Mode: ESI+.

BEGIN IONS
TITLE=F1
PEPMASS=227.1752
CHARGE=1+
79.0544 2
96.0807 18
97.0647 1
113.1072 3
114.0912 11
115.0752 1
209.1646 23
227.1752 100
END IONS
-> Composition C12H23N2O2+; not identified further. Confidence 0.99. Retention 150 s.
Peak formulas, by exact mass: 79.0544 C6H7+ | 96.0807 C6H10N+ | 113.1072 C6H13N2+ | 114.0912 C6H12NO+ | 209.1646 C12H21N2O+ | 227.1752 C12H23N2O2+ precursor

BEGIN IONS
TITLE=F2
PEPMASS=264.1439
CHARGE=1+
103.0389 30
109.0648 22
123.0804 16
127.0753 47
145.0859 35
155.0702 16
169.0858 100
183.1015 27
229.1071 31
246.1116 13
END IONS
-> Composition C11H22NO6+; not identified further. Confidence 0.99. Retention 152 s.
Peak formulas, by exact mass: 103.0389 C4H7O3+ | 109.0648 C7H9O+ | 127.0753 C7H11O2+ | 145.0859 C7H13O3+ | 155.0702 C8H11O3+ | 169.0858 C9H13O3+ | 183.1015 C10H15O3+ | 229.1071 C11H17O5+

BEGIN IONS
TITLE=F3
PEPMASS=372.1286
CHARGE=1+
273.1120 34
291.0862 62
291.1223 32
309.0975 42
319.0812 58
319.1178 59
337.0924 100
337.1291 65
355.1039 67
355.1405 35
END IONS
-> Composition C16H22NO9+; not identified further. Confidence 1.00. Retention 152 s.
Peak formulas, by exact mass: 291.0862 C15H15O6+ | 309.0975 C15H17O7+ | 319.0812 C16H15O7+ | 337.0924 C16H17O8+

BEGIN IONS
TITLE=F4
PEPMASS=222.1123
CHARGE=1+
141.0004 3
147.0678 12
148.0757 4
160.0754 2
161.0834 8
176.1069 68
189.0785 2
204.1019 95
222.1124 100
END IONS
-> Composition C12H16NO3+; not identified further. Confidence 1.00. Retention 153 s.
Peak formulas, by exact mass: 147.0678 C9H9NO+• | 176.1069 C11H14NO+ | 204.1019 C12H14NO2+ | 222.1124 C12H16NO3+ precursor

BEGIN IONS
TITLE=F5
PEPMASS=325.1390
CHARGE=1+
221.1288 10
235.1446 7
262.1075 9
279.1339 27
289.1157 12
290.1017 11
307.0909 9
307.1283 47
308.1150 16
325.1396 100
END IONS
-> Composition C15H21N2O6+; not identified further. Confidence 0.99. Retention 153 s.
Peak formulas, by exact mass: 221.1288 C12H17N2O2+ | 235.1446 C13H19N2O2+ | 262.1075 C14H16NO4+ | 279.1339 C14H19N2O4+ | 290.1017 C15H16NO5+ | 307.1283 C15H19N2O5+ | 325.1396 C15H21N2O6+ precursor

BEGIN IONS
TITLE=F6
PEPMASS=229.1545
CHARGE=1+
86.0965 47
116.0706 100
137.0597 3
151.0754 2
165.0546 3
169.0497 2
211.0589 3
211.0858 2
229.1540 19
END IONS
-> Ion C11H21N2O3+, likely [M+H]+ of C11H20N2O3; structure open. Likely class: Carboxylic acids and derivatives. Confidence 0.98. Retention 154 s.
Ranked candidates for C11H20N2O3 [M+H]+: Leucylproline, CC(C)CC(N)C(=O)N1CCCC1C(=O)O (0.13) | H-Ile-Pro-OH, CCC(C)C(N)C(=O)N1CCCC1C(=O)O (0.11) | none of these (0.76)
Peak formulas, by exact mass: 86.0965 C5H12N+ | 116.0706 C5H10NO2+ | 229.1540 C11H21N2O3+ precursor

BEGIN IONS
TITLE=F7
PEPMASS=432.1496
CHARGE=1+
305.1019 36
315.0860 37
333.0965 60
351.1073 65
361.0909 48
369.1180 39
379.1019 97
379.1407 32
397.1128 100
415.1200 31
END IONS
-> Ion C18H26NO11+, likely [M+NH4]+ of C18H22O11; structure open. Confidence 0.91. Retention 155 s.
Peak formulas, by exact mass: 305.1019 C16H17O6+ | 315.0860 C17H15O6+ | 333.0965 C17H17O7+ | 351.1073 C17H19O8+ | 361.0909 C18H17O8+ | 369.1180 C17H21O9+ | 379.1019 C18H19O9+ | 397.1128 C18H21O10+

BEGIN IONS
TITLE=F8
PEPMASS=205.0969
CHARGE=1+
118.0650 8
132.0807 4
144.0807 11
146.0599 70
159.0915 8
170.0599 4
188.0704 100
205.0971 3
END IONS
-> Tryptophan, C11H12N2O2, [M+H]+, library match (level 2). SMILES NC(Cc1c[nH]c2ccccc12)C(=O)O Could also be O=C(O)CNCc1c[nH]c2ccccc12. Class: Indoles and derivatives. Retention 157 s.
Peak formulas, by exact mass: 118.0650 C8H8N+ | 132.0807 C9H10N+ | 144.0807 C10H10N+ | 146.0599 C9H8NO+ | 159.0915 C10H11N2+ | 170.0599 C11H8NO+ | 188.0704 C11H10NO2+ | 205.0971 C11H13N2O2+ precursor

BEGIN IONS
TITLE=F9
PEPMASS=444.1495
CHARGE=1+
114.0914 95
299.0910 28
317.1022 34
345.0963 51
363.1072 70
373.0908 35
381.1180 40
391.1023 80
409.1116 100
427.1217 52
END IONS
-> Composition C19H26NO11+; not identified further. Confidence 1.00. Retention 157 s.
Peak formulas, by exact mass: 299.0910 C17H15O5+ | 317.1022 C17H17O6+ | 345.0963 C18H17O7+ | 363.1072 C18H19O8+ | 373.0908 C19H17O8+ | 381.1180 C18H21O9+ | 391.1023 C19H19O9+ | 409.1116 C19H21O10+

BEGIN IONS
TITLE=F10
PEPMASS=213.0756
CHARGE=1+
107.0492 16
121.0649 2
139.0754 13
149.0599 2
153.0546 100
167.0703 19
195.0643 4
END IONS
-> Composition C10H13O5+; not identified further. Confidence 1.00. Retention 158 s.
Peak formulas, by exact mass: 107.0492 C7H7O+ | 139.0754 C8H11O2+ | 153.0546 C8H9O3+ | 167.0703 C9H11O3+

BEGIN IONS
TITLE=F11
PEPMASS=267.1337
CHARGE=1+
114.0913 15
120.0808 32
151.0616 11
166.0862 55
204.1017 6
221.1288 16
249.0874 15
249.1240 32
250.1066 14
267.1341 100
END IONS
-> Ion C13H19N2O4+, likely [M+H]+ of C13H18N2O4; structure open. Confidence 0.86. Retention 159 s.
Peak formulas, by exact mass: 114.0913 C6H12NO+ | 120.0808 C8H10N+ | 166.0862 C9H12NO2+ | 204.1017 C12H14NO2+ | 221.1288 C12H17N2O2+ | 249.1240 C13H17N2O3+ | 250.1066 C13H16NO4+ | 267.1341 C13H19N2O4+ precursor

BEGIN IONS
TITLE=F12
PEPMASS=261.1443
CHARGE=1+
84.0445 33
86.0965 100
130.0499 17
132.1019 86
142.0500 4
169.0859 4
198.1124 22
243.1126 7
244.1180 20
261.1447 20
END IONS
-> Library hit: gamma-Glutamylleucine; C11H20N2O5; [M+H]+; OC(=O)C(CC(C)C)N=C(O)CCC(N)C(=O)O. Stereochemistry is not determined. Class: Organic acids and derivatives > Carboxylic acids and derivatives. Retention 160 s.
Peak formulas, by exact mass: 84.0445 C4H6NO+ | 86.0965 C5H12N+ | 130.0499 C5H8NO3+ | 132.1019 C6H14NO2+ | 142.0500 C6H8NO3+ | 169.0859 C9H13O3+ | 198.1124 C10H16NO3+ | 244.1180 C11H18NO5+ | 261.1447 C11H21N2O5+ precursor

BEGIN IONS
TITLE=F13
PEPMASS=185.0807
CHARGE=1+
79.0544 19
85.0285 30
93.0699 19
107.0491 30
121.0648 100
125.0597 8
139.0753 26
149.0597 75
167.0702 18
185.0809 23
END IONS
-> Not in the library, but it fragments like a known compound (CC=CC(CC(=O)O)CC(=O)O) offset by +12.0000 = +C. Ion C9H13O4+, neutral C9H12O4. The scaffold is a hypothesis. Retention 161 s.
Peak formulas, by exact mass: 79.0544 C6H7+ | 85.0285 C4H5O2+ | 93.0699 C7H9+ | 107.0491 C7H7O+ | 121.0648 C8H9O+ | 125.0597 C7H9O2+ | 139.0753 C8H11O2+ | 149.0597 C9H9O2+ | 167.0702 C9H11O3+ | 185.0809 C9H13O4+ precursor

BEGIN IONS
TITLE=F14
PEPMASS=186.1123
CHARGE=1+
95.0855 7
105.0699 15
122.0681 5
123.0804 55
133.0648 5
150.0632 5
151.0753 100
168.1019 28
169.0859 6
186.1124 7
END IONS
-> Composition C9H16NO3+; not identified further. Confidence 1.00. Retention 161 s.
Peak formulas, by exact mass: 95.0855 C7H11+ | 105.0699 C8H9+ | 133.0648 C9H9O+ | 151.0753 C9H11O2+ | 168.1019 C9H14NO2+ | 169.0859 C9H13O3+ | 186.1124 C9H16NO3+ precursor

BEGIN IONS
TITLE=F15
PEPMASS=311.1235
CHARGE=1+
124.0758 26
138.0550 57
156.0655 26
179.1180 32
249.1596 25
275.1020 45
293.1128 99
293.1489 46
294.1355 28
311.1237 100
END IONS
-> Composition C14H19N2O6+; not identified further. Confidence 1.00. Retention 162 s.
Peak formulas, by exact mass: 124.0758 C7H10NO+ | 138.0550 C7H8NO2+ | 156.0655 C7H10NO3+ | 179.1180 C10H15N2O+ | 275.1020 C14H15N2O4+ | 293.1128 C14H17N2O5+ | 311.1237 C14H19N2O6+ precursor

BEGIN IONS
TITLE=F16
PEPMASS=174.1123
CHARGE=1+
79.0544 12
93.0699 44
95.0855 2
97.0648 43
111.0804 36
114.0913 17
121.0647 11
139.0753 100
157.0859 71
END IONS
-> Ion C8H16NO3+, likely [M+NH4]+ of C8H12O3; structure open. Confidence 0.93. Retention 162 s.
Peak formulas, by exact mass: 79.0544 C6H7+ | 93.0699 C7H9+ | 97.0648 C6H9O+ | 111.0804 C7H11O+ | 121.0647 C8H9O+ | 139.0753 C8H11O2+ | 157.0859 C8H13O3+

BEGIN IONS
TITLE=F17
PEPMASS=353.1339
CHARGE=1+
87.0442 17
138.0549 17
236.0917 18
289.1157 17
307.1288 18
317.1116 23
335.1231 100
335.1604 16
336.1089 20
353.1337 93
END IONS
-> Composition C16H21N2O7+; not identified further. Confidence 0.96. Retention 162 s.
Peak formulas, by exact mass: 87.0442 C4H7O2+ | 138.0549 C7H8NO2+ | 236.0917 C12H14NO4+ | 289.1157 C12H19NO7+• | 307.1288 C15H19N2O5+ | 335.1231 C16H19N2O6+ | 353.1337 C16H21N2O7+ precursor

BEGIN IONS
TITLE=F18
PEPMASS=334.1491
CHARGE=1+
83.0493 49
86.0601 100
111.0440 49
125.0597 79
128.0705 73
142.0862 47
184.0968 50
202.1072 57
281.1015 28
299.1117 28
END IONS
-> Composition C14H24NO8+; not identified further. Confidence 0.91. Retention 163 s.
Peak formulas, by exact mass: 83.0493 C5H7O+ | 111.0440 C6H7O2+ | 125.0597 C7H9O2+ | 184.0968 C9H14NO3+ | 202.1072 C9H16NO4+ | 281.1015 C14H17O6+ | 299.1117 C14H19O7+

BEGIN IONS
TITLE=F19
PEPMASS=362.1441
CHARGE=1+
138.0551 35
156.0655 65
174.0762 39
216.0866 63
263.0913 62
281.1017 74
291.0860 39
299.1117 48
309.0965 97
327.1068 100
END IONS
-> Composition C15H24NO9+; not identified further. Confidence 0.99. Retention 164 s.
Peak formulas, by exact mass: 156.0655 C7H10NO3+ | 174.0762 C7H12NO4+ | 216.0866 C9H14NO5+ | 263.0913 C14H15O5+ | 281.1017 C14H17O6+ | 291.0860 C15H15O6+ | 299.1117 C14H19O7+ | 309.0965 C15H17O7+ | 327.1068 C15H19O8+

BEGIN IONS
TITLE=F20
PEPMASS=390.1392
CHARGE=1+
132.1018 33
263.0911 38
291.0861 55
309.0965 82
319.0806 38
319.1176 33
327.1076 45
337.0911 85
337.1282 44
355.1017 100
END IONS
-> Composition C16H24NO10+; not identified further. Confidence 1.00. Retention 165 s.
Peak formulas, by exact mass: 263.0911 C14H15O5+ | 291.0861 C15H15O6+ | 309.0965 C15H17O7+ | 319.0806 C16H15O7+ | 327.1076 C15H19O8+ | 337.0911 C16H17O8+ | 355.1017 C16H19O9+

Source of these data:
Source given for the study: environmental samples
MS platform: Q Exactive
Setting: pier surface seawater
Extract: solid phase extraction (PPL)
Material: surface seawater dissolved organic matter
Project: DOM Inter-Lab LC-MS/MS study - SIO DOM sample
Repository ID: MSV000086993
